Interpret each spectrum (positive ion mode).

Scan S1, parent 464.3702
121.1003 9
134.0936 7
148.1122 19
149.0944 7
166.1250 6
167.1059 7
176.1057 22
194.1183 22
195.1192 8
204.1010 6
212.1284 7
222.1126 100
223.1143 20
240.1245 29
Composition C28H50NO4+; not identified further. (p = 0.93). Retention 11.5 min.
Peak formulas, by exact mass: 240.1245 C12H18NO4+ | 222.1126 C12H16NO3+ | 212.1284 C11H18NO3+ | 204.1010 C12H14NO2+ | 194.1183 C11H16NO2+ | 176.1057 C11H14NO+ | 167.1059 C10H15O2+ | 149.0944 C10H13O+ | 148.1122 C10H14N+ | 121.1003 C9H13+

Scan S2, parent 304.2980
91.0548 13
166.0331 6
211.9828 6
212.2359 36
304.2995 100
Composition C21H38N+; not identified further. Likely class: Benzene and substituted derivatives. (p = 0.92). Retention 13.3 min.
Peak formulas, by exact mass: 304.2995 C21H38N+ precursor | 212.2359 C14H30N+ loss of C7H8 | 91.0548 C7H7+

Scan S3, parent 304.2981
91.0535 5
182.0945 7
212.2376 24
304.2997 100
Composition C21H38N+; not identified further. (p = 0.92). Retention 12.2 min.
Peak formulas, by exact mass: 304.2997 C21H38N+ precursor | 212.2376 C14H30N+ loss of C7H8 | 91.0535 C7H7+

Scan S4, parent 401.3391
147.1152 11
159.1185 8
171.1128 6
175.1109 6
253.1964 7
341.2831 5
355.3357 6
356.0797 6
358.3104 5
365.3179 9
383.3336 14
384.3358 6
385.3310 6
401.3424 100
Composition C27H45O2+; not identified further. (p = 0.92). Retention 11.0 min.
Ranked candidates for C27H44O2 [M+H]+: 0.22 alfacalcidol, C=C1C(=CC=C2CCCC3(C)C2CCC3C(C)CCCC(C)C)CC(O)CC1O | 0.07 7-Dehydrocholesterol 5,6-oxide, CC(C)CCCC(C)C1CCC2C3=CC4OC45CC(O)CCC5(C)C3CCC21C | 0.07 7-Oxocholesterol, CC(C)CCCC(C)C1CCC2C3C(=O)C=C4CC(O)CCC4(C)C3CCC12C | 0.64 other
Peak formulas, by exact mass: 401.3424 C27H45O2+ precursor | 383.3336 C27H43O+ loss of H2O | 365.3179 C27H41+ loss of 2 H2O | 355.3357 C26H43+ loss of CH2O2 | 341.2831 C24H37O+ loss of C3H8O | 175.1109 C12H15O+ | 159.1185 C12H15+ | 147.1152 C11H15+

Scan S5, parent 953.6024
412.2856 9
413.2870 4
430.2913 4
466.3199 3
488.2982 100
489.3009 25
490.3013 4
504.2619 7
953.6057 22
Composition C52H86N2NaO12+; not identified further. (p = 1.00). Retention 4.2 min.

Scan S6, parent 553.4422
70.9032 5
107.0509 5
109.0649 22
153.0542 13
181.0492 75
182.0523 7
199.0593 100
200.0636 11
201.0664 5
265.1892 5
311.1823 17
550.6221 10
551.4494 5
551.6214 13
C33H61O6+; most likely C33H60O6 as [M+H]+. No structure assigned. (p = 0.96). Retention 13.3 min.
Ranked candidates for C33H60O6 [M+H]+: 0.16 tris(2-ethylhexyl) cyclohexane-1,2,4-tricarboxylate, CCCCC(CC)COC(=O)C1CCC(C(=O)OCC(CC)CCCC)C(C(=O)OCC(CC)CCCC)C1 | 0.13 tris(2-ethylhexyl) cyclohexane-1,2,3-tricarboxylate, CCCCC(CC)COC(=O)C1CCCC(C(=O)OCC(CC)CCCC)C1C(=O)OCC(CC)CCCC | 0.06 trioctyl cyclohexane-1,3,5-tricarboxylate, CCCCCCCCOC(=O)C1CC(C(=O)OCCCCCCCC)CC(C(=O)OCCCCCCCC)C1 | 0.04 tris(2-ethylhexyl) cyclohexane-1,3,5-tricarboxylate, CCCCC(CC)COC(=O)C1CC(C(=O)OCC(CC)CCCC)CC(C(=O)OCC(CC)CCCC)C1 | 0.03 tris(6-methylheptyl) cyclohexane-1,3,5-tricarboxylate, CC(C)CCCCCOC(=O)C1CC(C(=O)OCCCCCC(C)C)CC(C(=O)OCCCCCC(C)C)C1 | 0.58 other
Peak formulas, by exact mass: 311.1823 C17H27O5+ | 199.0593 C9H11O5+ | 181.0492 C9H9O4+ | 153.0542 C8H9O3+ | 109.0649 C7H9O+ | 107.0509 C7H7O+

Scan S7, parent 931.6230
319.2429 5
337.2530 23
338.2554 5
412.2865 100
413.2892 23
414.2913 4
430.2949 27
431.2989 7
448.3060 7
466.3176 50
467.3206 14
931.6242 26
Composition C52H87N2O12+; not identified further. (p = 1.00). Retention 4.2 min.
Ranked candidates for C26H43NO6 [2M+H]+: 0.30 glycocholic acid, CC(CCC(=O)NCC(=O)O)C1CCC2C3C(O)CC4CC(O)CCC4(C)C3CC(O)C12C | 0.70 other
Peak formulas, by exact mass: 931.6242 C52H87N2O12+ precursor | 466.3176 C26H44NO6+ | 448.3060 C26H42NO5+ | 430.2949 C26H40NO4+ | 337.2530 C24H33O+ | 319.2429 C24H31+

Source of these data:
Organism or sample type: Cyanobacteria
Instrument: maXis
Preparation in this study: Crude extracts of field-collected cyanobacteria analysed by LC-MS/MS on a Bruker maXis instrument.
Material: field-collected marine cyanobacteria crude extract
Method: maXis LC-MS/MS
Dataset: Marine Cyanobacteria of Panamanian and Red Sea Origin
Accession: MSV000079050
